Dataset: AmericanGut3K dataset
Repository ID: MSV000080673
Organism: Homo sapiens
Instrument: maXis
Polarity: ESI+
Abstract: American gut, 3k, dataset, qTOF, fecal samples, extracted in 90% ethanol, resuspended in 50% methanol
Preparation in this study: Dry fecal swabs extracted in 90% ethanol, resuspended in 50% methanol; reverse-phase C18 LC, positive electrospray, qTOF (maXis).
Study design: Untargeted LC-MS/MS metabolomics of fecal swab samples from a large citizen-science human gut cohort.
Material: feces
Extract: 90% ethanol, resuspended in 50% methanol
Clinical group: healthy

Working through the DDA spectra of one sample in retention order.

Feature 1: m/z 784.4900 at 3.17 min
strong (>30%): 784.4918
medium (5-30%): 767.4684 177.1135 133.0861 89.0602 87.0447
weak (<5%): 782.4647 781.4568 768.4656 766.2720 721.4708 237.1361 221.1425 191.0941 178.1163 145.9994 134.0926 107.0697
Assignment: Ion formula C34H74NO18+; adduct and structure open. Estimated probability 0.93.
Peak formulas, by exact mass: 784.4918: C34H74NO18+ (precursor); 107.0697: C4H11O3+; 89.0602: C4H9O2+; 87.0447: C4H7O2+

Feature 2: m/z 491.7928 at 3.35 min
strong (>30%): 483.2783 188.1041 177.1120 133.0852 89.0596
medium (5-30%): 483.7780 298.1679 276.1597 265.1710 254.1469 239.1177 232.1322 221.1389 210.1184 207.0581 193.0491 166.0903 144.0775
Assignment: Unassigned.

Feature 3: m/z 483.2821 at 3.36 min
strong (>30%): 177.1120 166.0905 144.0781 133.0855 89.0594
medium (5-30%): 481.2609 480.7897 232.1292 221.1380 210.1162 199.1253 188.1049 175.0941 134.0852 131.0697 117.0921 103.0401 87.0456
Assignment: No annotation.

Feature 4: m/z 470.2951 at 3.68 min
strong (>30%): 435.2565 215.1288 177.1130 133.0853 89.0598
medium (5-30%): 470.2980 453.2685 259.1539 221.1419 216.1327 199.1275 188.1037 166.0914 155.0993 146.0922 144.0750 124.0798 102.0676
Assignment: Ion formula C21H44NO10+; adduct and structure open. Estimated probability 0.95.
Peak formulas, by exact mass: 470.2980: C21H44NO10+ (precursor); 453.2685: C21H41O10+ (loss of NH3); 435.2565: C21H39O9+ (loss of H2O + NH3); 221.1419: C13H19NO2+•; 215.1288: C14H17NO+•; 89.0598: C4H9O2+

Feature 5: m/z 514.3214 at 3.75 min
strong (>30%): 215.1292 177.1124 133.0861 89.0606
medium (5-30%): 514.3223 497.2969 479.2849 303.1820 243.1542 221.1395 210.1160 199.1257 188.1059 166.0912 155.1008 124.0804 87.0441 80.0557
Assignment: Ion formula C23H48NO11+; adduct and structure open. Estimated probability 0.95.
Peak formulas, by exact mass: 514.3223: C23H48NO11+ (precursor); 497.2969: C23H45O11+ (loss of NH3); 479.2849: C23H43O10+ (loss of H2O + NH3); 221.1395: C13H19NO2+•; 215.1292: C14H17NO+•; 188.1059: C12H14NO+; 87.0441: C4H7O2+

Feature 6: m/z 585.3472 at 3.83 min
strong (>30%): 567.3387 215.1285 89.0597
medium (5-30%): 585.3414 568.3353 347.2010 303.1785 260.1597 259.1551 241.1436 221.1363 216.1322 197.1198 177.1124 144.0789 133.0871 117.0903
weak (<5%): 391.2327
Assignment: C27H53O13+; most likely C27H52O13 as [M+H]+. No structure assigned. Estimated probability 0.93.
Peak formulas, by exact mass: 585.3414: C27H53O13+ (precursor); 567.3387: C27H51O12+ (loss of H2O); 391.2327: C19H35O8+ (loss of C8H18O5); 303.1785: C15H27O6+; 259.1551: C13H23O5+; 241.1436: C13H21O4+; 215.1285: C11H19O4+; 117.0903: C6H13O2+; 89.0597: C4H9O2+
Ranked candidates for C27H52O13 [M+H]+: O=C(O)CCCCCCCC(=O)OCCOCCOCCOCCOCCOCCOCCOCCOCCO (in silico): 0.17; O=C(CCCCCCCC(=O)OCCOCCOCCOCCOCCO)OCCOCCOCCOCCO (in silico): 0.04; other: 0.79

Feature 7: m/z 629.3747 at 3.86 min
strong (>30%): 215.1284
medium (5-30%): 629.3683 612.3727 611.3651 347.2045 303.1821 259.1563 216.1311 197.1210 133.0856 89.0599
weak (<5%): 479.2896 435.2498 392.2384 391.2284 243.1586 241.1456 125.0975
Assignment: C29H57O14+; most likely C29H56O14 as [M+H]+. No structure assigned. Estimated probability 0.97.
Peak formulas, by exact mass: 629.3683: C29H57O14+ (precursor); 611.3651: C29H55O13+ (loss of H2O); 347.2045: C17H31O7+; 215.1284: C11H19O4+; 89.0599: C4H9O2+
Ranked candidates for C29H56O14 [M+H]+: O=C(O)CCCCCCCC(=O)OCCOCCOCCOCCOCCOCCOCCOCCOCCOCCO (in silico): 0.20; other: 0.80

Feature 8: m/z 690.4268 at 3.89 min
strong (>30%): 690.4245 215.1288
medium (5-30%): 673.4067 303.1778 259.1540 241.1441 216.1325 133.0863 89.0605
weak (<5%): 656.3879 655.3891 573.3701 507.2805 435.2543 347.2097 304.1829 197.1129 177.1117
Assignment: Ion formula C31H64NO15+; adduct and structure open. Estimated probability 0.99.
Peak formulas, by exact mass: 690.4245: C31H64NO15+ (precursor); 656.3879: C30H58NO14+ (loss of CH6O); 655.3891: C31H59O14+ (loss of H2O + NH3); 303.1778: C15H27O6+; 259.1540: C13H23O5+; 241.1441: C13H21O4+; 215.1288: C14H17NO+•; 89.0605: C4H9O2+

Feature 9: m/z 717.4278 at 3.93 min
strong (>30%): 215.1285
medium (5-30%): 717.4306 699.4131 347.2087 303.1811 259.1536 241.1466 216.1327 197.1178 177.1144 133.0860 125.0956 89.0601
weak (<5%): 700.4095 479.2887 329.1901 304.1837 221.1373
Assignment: C33H65O16+; most likely C33H64O16 as [M+H]+. No structure assigned. Estimated probability 0.97.
Peak formulas, by exact mass: 717.4306: C33H65O16+ (precursor); 699.4131: C33H63O15+ (loss of H2O); 303.1811: C15H27O6+; 259.1536: C13H23O5+; 215.1285: C11H19O4+; 197.1178: C11H17O3+; 125.0956: C8H13O+; 89.0601: C4H9O2+
Ranked candidates for C33H64O16 [M+H]+: O=C(O)CCCCCCCC(=O)OCCOCCOCCOCCOCCOCCOCCOCCOCCOCCOCCOCCO (in silico): 0.21; other: 0.79

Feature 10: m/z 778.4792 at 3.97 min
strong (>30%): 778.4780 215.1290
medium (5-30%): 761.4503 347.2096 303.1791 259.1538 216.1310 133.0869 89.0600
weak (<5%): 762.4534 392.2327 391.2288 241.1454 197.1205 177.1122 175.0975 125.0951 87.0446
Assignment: Ion formula C35H72NO17+; adduct and structure open. Estimated probability 0.98.
Peak formulas, by exact mass: 778.4780: C35H72NO17+ (precursor); 761.4503: C35H69O17+ (loss of NH3); 347.2096: C20H29NO4+•; 303.1791: C15H27O6+; 259.1538: C13H23O5+; 215.1290: C14H17NO+•; 125.0951: C8H13O+; 89.0600: C4H9O2+; 87.0446: C4H7O2+

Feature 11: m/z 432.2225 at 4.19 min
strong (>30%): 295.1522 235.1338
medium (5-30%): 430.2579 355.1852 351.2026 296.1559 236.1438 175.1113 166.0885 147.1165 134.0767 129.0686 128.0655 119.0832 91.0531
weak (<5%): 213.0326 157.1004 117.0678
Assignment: Ion formula C20H34NO9+; adduct and structure open. Estimated probability 0.94.
Peak formulas, by exact mass: 295.1522: C16H23O5+ (loss of C4H11NO4); 236.1438: C17H18N+ (loss of C3H16O9); 235.1338: C14H19O3+ (loss of C6H15NO6); 175.1113: C12H15O+; 157.1004: C12H13+; 147.1165: C11H15+; 129.0686: C10H9+; 91.0531: C7H7+

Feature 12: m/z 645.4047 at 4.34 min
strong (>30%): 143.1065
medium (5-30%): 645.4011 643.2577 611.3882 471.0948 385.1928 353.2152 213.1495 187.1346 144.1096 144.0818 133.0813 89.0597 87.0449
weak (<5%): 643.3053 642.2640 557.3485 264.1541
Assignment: Ion formula C30H61O14+; adduct and structure open. Estimated probability 0.96.
Peak formulas, by exact mass: 645.4011: C30H61O14+ (precursor); 557.3485: C26H53O12+ (loss of C4H8O2); 353.2152: C16H33O8+; 143.1065: C8H15O2+; 89.0597: C4H9O2+; 87.0449: C4H7O2+

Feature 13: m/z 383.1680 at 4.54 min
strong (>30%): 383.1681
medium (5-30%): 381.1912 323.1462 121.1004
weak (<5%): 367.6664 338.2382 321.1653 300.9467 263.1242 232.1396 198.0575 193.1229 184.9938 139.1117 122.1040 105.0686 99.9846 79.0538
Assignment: C17H28NaO8+; most likely C17H28O8 as [M+Na]+. No structure assigned. Likely class: Carboxylic acids and derivatives. Estimated probability 0.95.
Peak formulas, by exact mass: 383.1681: C17H28NaO8+ (precursor); 323.1462: C15H24NaO6+ (loss of C2H4O2); 321.1653: C16H26NaO5+ (loss of CH2O3); 263.1242: C13H20NaO4+ (loss of C4H8O4); 193.1229: C12H17O2+ (loss of C5H11NaO6); 139.1117: C9H15O+; 121.1004: C9H13+; 79.0538: C6H7+
Ranked candidates for C17H28O8 [M+Na]+: 4,6,8-triacetyloxynonan-2-yl acetate, CC(=O)OC(C)CC(CC(CC(C)OC(C)=O)OC(C)=O)OC(C)=O: 0.30; [5-acetyloxy-3,3-bis(2-acetyloxyethyl)pentyl] acetate, CC(=O)OCCC(CCOC(C)=O)(CCOC(C)=O)CCOC(C)=O: 0.20; [(2R,3R,4R,5S)-3,4,5-triacetyloxynonan-2-yl] acetate, CCCCC(OC(C)=O)C(OC(C)=O)C(OC(C)=O)C(C)OC(C)=O: 0.07; [(2S,3S,4R)-2,3,4-triacetyloxynonyl] acetate, CCCCCC(OC(C)=O)C(OC(C)=O)C(COC(C)=O)OC(C)=O: 0.04; other: 0.39

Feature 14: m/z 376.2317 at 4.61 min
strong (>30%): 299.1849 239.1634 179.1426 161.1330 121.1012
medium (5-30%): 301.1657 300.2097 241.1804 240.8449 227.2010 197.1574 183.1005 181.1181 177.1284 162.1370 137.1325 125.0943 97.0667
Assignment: C18H34NO7+; most likely C18H30O7 as [M+NH4]+. No structure assigned. Estimated probability 0.92.
Peak formulas, by exact mass: 301.1657: C15H25O6+ (loss of C3H9NO); 299.1849: C16H27O5+ (loss of C2H7NO2); 241.1804: C14H25O3+ (loss of C4H9NO4); 239.1634: C14H23O3+ (loss of C4H11NO4); 227.2010: C14H27O2+ (loss of C4H7NO5); 183.1005: C10H15O3+ (loss of C8H19NO4); 179.1426: C12H19O+ (loss of C6H15NO6); 161.1330: C12H17+; 137.1325: C10H17+; 121.1012: C9H13+

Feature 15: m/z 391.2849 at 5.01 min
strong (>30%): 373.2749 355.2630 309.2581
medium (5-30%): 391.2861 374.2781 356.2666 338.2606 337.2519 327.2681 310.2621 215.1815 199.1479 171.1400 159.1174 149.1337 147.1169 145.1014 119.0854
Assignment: Tentative: 12-Ketolithocholic acid (C24H38O4, [M+H]+), OC1CCC2(C)C(CCC3C2CC(=O)C2(C)C(C(C)CCC(=O)O)CCC32)C1, or a close isomer.
Peak formulas, by exact mass: 391.2861: C24H39O4+ (precursor); 373.2749: C24H37O3+ (loss of H2O); 355.2630: C24H35O2+ (loss of 2 H2O); 337.2519: C24H33O+ (loss of 3 H2O); 327.2681: C23H35O+ (loss of CH2O2 + H2O); 309.2581: C23H33+ (loss of CH6O4); 199.1479: C15H19+ (loss of C9H20O4); 145.1014: C11H13+

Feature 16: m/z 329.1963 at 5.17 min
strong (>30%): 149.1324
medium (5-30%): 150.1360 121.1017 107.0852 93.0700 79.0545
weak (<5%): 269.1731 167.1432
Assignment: C17H29O6+; most likely C17H28O6 as [M+H]+. No structure assigned. Estimated probability 0.90.
Peak formulas, by exact mass: 149.1324: C11H17+ (loss of C6H12O6); 121.1017: C9H13+; 107.0852: C8H11+; 93.0700: C7H9+; 79.0545: C6H7+

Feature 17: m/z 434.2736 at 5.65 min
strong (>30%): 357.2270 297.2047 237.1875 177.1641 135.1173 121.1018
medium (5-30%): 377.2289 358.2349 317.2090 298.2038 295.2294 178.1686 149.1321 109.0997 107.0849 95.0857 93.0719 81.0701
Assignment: C21H40NO8+; most likely C21H36O8 as [M+NH4]+. No structure assigned. Estimated probability 0.96.
Peak formulas, by exact mass: 357.2270: C19H33O6+ (loss of C2H7NO2); 317.2090: C20H29O3+ (loss of CH11NO5); 297.2047: C17H29O4+ (loss of C4H11NO4); 177.1641: C13H21+; 149.1321: C11H17+; 135.1173: C10H15+; 121.1018: C9H13+; 107.0849: C8H11+; 95.0857: C7H11+; 81.0701: C6H9+
Ranked candidates for C21H36O8 [M+NH4]+: [7-acetyloxy-4,4-bis(3-acetyloxypropyl)heptyl] acetate, CC(=O)OCCCC(CCCOC(C)=O)(CCCOC(C)=O)CCCOC(C)=O: 0.07; [(2S,3S,4R)-2,3,4-triacetyloxytridecyl] acetate, CCCCCCCCCC(OC(C)=O)C(OC(C)=O)C(COC(C)=O)OC(C)=O: 0.05; other: 0.88

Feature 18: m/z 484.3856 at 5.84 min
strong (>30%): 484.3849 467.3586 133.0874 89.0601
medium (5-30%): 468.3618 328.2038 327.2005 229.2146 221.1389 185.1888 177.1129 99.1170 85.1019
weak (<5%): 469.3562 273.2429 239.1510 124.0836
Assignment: Ion formula C24H54NO8+; adduct and structure open. Estimated probability 0.99.
Peak formulas, by exact mass: 484.3849: C24H54NO8+ (precursor); 467.3586: C24H51O8+ (loss of NH3); 327.2005: C14H31O8+ (loss of C10H23N); 229.2146: C14H29O2+; 221.1389: C10H21O5+; 185.1888: C12H25O+; 99.1170: C7H15+; 89.0601: C4H9O2+; 85.1019: C6H13+

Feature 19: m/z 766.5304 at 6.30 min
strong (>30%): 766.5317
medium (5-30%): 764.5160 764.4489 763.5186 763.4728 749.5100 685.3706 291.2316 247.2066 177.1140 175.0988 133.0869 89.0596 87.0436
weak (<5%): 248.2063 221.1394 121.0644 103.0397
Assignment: Ion formula C39H76NO13+; adduct and structure open. Estimated probability 0.93.
Peak formulas, by exact mass: 766.5317: C39H76NO13+ (precursor); 291.2316: C19H31O2+; 247.2066: C17H27O+; 221.1394: C13H19NO2+•; 175.0988: C11H13NO+•; 121.0644: C8H9O+; 103.0397: C4H7O3+; 89.0596: C4H9O2+; 87.0436: C4H7O2+

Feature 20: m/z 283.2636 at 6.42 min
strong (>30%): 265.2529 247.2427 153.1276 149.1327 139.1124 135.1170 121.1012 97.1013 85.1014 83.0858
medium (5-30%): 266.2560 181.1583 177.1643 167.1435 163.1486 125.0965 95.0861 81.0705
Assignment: Ion formula C18H35O2+; adduct and structure open. Estimated probability 1.00.
Peak formulas, by exact mass: 265.2529: C18H33O+ (loss of H2O); 247.2427: C18H31+ (loss of 2 H2O); 181.1583: C12H21O+ (loss of C6H14O); 167.1435: C11H19O+ (loss of C7H16O); 153.1276: C10H17O+ (loss of C8H18O); 149.1327: C11H17+ (loss of C7H18O2); 139.1124: C9H15O+ (loss of C9H20O); 135.1170: C10H15+ (loss of C8H20O2); 125.0965: C8H13O+ (loss of C10H22O); 121.1012: C9H13+ (loss of C9H22O2); 97.1013: C7H13+ (loss of C11H22O2); 95.0861: C7H11+ (loss of C11H24O2); 85.1014: C6H13+ (loss of C12H22O2); 83.0858: C6H11+; 81.0705: C6H9+

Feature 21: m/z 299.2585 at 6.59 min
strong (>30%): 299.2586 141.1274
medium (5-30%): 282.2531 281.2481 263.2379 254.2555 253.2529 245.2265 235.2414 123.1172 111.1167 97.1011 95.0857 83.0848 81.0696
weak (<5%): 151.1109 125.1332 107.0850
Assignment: Ion formula C18H35O3+; adduct and structure open. Likely class: Fatty Acyls. Estimated probability 1.00.
Peak formulas, by exact mass: 299.2586: C18H35O3+ (precursor); 281.2481: C18H33O2+ (loss of H2O); 263.2379: C18H31O+ (loss of 2 H2O); 253.2529: C17H33O+ (loss of CH2O2); 245.2265: C18H29+ (loss of 3 H2O); 235.2414: C17H31+ (loss of CH2O2 + H2O); 151.1109: C10H15O+ (loss of C8H20O2); 141.1274: C9H17O+ (loss of C9H18O2); 125.1332: C9H17+ (loss of C9H18O3); 123.1172: C9H15+ (loss of C9H20O3); 111.1167: C8H15+ (loss of C10H20O3); 107.0850: C8H11+ (loss of C10H24O3); 97.1011: C7H13+; 95.0857: C7H11+; 83.0848: C6H11+; 81.0696: C6H9+

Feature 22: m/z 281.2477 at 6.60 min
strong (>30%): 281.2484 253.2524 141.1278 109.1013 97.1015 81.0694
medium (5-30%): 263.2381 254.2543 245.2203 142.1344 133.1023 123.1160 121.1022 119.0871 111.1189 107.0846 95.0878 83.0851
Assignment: Ion formula C18H33O2+; adduct and structure open. Estimated probability 0.99. Possibly an in-source product of 21.
Peak formulas, by exact mass: 281.2484: C18H33O2+ (precursor); 263.2381: C18H31O+ (loss of H2O); 253.2524: C17H33O+ (loss of CO); 141.1278: C9H17O+ (loss of C9H16O); 123.1160: C9H15+ (loss of C9H18O2); 109.1013: C8H13+ (loss of C10H20O2); 107.0846: C8H11+ (loss of C10H22O2); 97.1015: C7H13+ (loss of C11H20O2); 83.0851: C6H11+ (loss of C12H22O2); 81.0694: C6H9+

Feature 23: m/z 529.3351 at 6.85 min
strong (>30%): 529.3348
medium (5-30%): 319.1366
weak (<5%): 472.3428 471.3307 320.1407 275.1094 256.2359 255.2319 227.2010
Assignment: C26H50NaO9+; most likely C26H50O9 as [M+Na]+. No structure assigned. Estimated probability 0.98.
Peak formulas, by exact mass: 529.3348: C26H50NaO9+ (precursor); 275.1094: C10H20NaO7+; 255.2319: C16H31O2+; 227.2010: C14H27O2+
Ranked candidates for C26H50O9 [M+Na]+: CCCCCCCCCCCCCC(=O)OCCOCCOCCOCCOCCOCC(=O)O (in silico): 0.21; other: 0.79

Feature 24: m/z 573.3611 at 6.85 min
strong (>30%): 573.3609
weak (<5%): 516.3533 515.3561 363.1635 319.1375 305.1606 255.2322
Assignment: C28H54NaO10+; most likely C28H54O10 as [M+Na]+. No structure assigned. Estimated probability 0.94.
Peak formulas, by exact mass: 573.3609: C28H54NaO10+ (precursor); 305.1606: C14H25O7+; 255.2322: C16H31O2+
Ranked candidates for C28H54O10 [M+Na]+: CCCCCCCCCCCCCC(=O)OCCOCCOCCOCCOCCOCCOCC(=O)O (in silico): 0.22; other: 0.78

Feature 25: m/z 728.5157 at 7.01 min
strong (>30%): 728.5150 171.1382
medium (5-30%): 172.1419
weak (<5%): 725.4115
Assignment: C36H74NO13+; most likely C36H70O13 as [M+NH4]+. No structure assigned. Estimated probability 0.98.
Peak formulas, by exact mass: 728.5150: C36H74NO13+ (precursor); 171.1382: C10H19O2+
Ranked candidates for C36H70O13 [M+NH4]+: CCCCCCCC(=O)OCCOCCOCCOCCOCCOCCOCCOCCOCCOCCOC(=O)CCCCCCC: 0.45; CCCCCCCC(=O)OCCOCCOCCOCCOCCOCCOCCOCCOCCOCCOC(=O)C(CC)CCCC: 0.15; CCCCC(CC)C(=O)OCCOCCOCCOCCOCCOCCOCCOCCOCCOCCOC(=O)C(CC)CCCC: 0.04; other: 0.36

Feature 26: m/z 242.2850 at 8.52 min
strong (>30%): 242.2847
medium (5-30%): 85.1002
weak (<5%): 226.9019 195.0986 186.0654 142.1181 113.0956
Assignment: Ion formula C16H36N+; adduct and structure open. Likely class: Organonitrogen compounds. Estimated probability 0.99.
Peak formulas, by exact mass: 242.2847: C16H36N+ (precursor); 85.1002: C6H13+ (loss of C10H23N)

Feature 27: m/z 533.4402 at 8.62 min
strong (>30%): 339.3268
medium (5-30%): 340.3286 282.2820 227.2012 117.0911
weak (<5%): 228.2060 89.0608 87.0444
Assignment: C30H61O7+; most likely C30H60O7 as [M+H]+. No structure assigned. Estimated probability 0.96.
Peak formulas, by exact mass: 339.3268: C22H43O2+ (loss of C8H18O5); 227.2012: C14H27O2+; 117.0911: C6H13O2+
Ranked candidates for C30H60O7 [M+H]+: CCCCCCCCCCCCCCCCCCCC(=O)OCCOCCOCCOCCOCCO (in silico): 0.15; other: 0.85

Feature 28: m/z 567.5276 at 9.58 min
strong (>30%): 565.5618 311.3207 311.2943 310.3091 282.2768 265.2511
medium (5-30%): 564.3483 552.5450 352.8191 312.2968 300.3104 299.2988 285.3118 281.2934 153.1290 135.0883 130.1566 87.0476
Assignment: Unassigned.

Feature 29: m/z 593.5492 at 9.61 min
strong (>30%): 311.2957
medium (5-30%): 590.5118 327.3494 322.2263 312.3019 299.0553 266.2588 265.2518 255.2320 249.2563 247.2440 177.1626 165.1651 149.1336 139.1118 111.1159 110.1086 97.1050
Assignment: Ion formula C38H73O4+; adduct and structure open. Likely class: Fatty Acyls. Estimated probability 0.95.
Peak formulas, by exact mass: 311.2957: C20H39O2+; 265.2518: C18H33O+; 255.2320: C16H31O2+; 249.2563: C18H33+; 177.1626: C13H21+; 139.1118: C9H15O+; 111.1159: C8H15+
